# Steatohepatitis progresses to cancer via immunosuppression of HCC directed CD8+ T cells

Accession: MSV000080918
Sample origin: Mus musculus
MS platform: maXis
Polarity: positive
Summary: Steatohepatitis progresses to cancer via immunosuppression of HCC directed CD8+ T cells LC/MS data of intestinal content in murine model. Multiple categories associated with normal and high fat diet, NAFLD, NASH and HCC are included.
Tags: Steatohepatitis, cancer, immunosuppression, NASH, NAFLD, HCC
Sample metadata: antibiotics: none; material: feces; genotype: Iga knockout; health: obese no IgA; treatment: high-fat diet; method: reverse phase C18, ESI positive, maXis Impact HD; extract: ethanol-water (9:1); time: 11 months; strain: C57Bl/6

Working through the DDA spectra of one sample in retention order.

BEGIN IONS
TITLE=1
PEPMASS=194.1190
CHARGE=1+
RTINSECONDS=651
135.0432 19 C8H7O2+ (loss of C3H9N)
136.0431 6
151.0969 5
189.1230 8
194.1177 100 C11H16NO2+ precursor
END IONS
Composition C11H16NO2+; not identified further. Confidence 0.96.

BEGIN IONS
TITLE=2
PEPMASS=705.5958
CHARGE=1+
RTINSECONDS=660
184.0744 100
185.0758 6
563.5020 6
564.5122 5 C32H71NO4P+
703.5762 13
705.5891 17 C39H82N2O6P+ precursor
END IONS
Likely formula C39H81N2O6P ([M+H]+, ion C39H82N2O6P+). Likely class: Sphingolipids. Confidence 0.92.

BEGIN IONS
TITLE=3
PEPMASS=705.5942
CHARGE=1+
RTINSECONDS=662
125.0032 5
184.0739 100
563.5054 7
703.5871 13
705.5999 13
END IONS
[M+H]+ of SM 34:0;O2, C39H81N2O6P (rule-based lipid annotation).
